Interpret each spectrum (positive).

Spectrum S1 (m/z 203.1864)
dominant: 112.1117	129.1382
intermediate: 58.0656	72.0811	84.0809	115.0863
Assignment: Best ion formula, uncertain: C9H23N4O+. Observed at 43 s.
Annotated peaks: 58.0656: C3H8N+; 72.0811: C4H10N+; 84.0809: C5H10N+; 112.1117: C7H14N+ (C2H9N3O lost); 115.0863: C5H11N2O+ (C4H12N2 lost); 129.1382: C7H17N2+ (C2H6N2O lost)
Structure candidates for C9H22N4O [M+H]+, most likely first: 2-amino-N-[4-(3-aminopropylamino)butyl]acetamide, NCCCNCCCCNC(=O)CN (34%); not listed (66%)

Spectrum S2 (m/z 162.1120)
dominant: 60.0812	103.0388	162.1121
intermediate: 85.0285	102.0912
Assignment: The ion is C7H16NO3+. Observed at 49 s.
Annotated peaks: 60.0812: C3H10N+; 85.0285: C4H5O2+ (C3H11NO lost); 102.0912: C5H12NO+ (C2H4O2 lost); 103.0388: C4H7O3+ (C3H9N lost); 162.1121: precursor

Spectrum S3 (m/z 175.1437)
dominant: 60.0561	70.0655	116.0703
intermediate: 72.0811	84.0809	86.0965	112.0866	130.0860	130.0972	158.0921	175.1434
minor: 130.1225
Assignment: The ion is C8H19N2O2+. Observed at 46 s.
Annotated peaks: 70.0655: C4H8N+; 72.0811: C4H10N+; 84.0809: C5H10N+ (C3H9NO2 lost); 86.0965: C5H12N+ (C3H7NO2 lost); 116.0703: C5H10NO2+ (C3H9N lost); 130.0860: C6H12NO2+ (C2H7N lost); 130.1225: C7H16NO+ (CH3NO lost); 175.1434: precursor

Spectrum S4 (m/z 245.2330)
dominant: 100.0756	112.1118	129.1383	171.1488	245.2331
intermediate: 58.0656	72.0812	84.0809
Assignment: N1-acetylspermine, C12H28N4O, [M+H]+, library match (level 2). SMILES CC(O)=NCCCNCCCCNCCCN. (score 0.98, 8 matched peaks). Observed at 46 s.
Annotated peaks: 58.0656: C3H8N+; 72.0812: C4H10N+; 84.0809: C5H10N+; 100.0756: C5H10NO+; 112.1118: C7H14N+; 129.1383: C7H17N2+; 171.1488: C9H19N2O+ (C3H10N2 lost); 245.2331: precursor

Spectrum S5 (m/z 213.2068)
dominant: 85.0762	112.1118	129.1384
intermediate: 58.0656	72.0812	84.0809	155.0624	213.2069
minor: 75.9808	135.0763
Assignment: The ion is C11H25N4+. Observed at 46 s.
Annotated peaks: 58.0656: C3H8N+; 72.0812: C4H10N+; 84.0809: C5H10N+; 85.0762: C4H9N2+; 112.1118: C7H14N+; 129.1384: C7H17N2+ (C4H8N2 lost); 213.2069: precursor

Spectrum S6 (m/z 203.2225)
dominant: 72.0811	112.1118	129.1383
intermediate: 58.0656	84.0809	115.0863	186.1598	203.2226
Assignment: Putatively Spermine (C10H26N4, [M+H]+): NCCCNCCCCNCCCN. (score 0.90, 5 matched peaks). Observed at 44 s.
Annotated peaks: 58.0656: C3H8N+; 72.0811: C4H10N+; 84.0809: C5H10N+; 129.1383: C7H17N2+ (C3H10N2 lost); 203.2226: precursor

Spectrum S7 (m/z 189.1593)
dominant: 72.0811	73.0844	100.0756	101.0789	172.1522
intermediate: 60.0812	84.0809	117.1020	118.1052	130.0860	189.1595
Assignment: The ion is C9H21N2O2+. Observed at 46 s.
Annotated peaks: 60.0812: C3H10N+; 72.0811: C4H10N+; 84.0809: C5H10N+; 100.0756: C5H10NO+ (C4H11NO lost); 117.1020: C5H13N2O+ (C4H8O lost); 130.0860: C6H12NO2+ (C3H9N lost); 189.1595: precursor

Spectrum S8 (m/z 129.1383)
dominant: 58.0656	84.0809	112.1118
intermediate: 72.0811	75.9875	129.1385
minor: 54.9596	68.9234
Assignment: The ion is C7H17N2+. Possibly formed in the source. Observed at 43 s.
Annotated peaks: 58.0656: C3H8N+ (C4H9N lost); 72.0811: C4H10N+ (C3H7N lost); 84.0809: C5H10N+ (C2H7N lost); 112.1118: C7H14N+ (NH3 lost); 129.1385: precursor

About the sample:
Sample metadata: method: positive ionization, MS/MS, C18 HPLC-HRMS; run type: pooled QC
Study: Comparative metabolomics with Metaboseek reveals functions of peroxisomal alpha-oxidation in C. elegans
Keywords: metabolomics, C. elegans, alpha-oxidation, beta-oxidation, peroxisome, comparative
Repository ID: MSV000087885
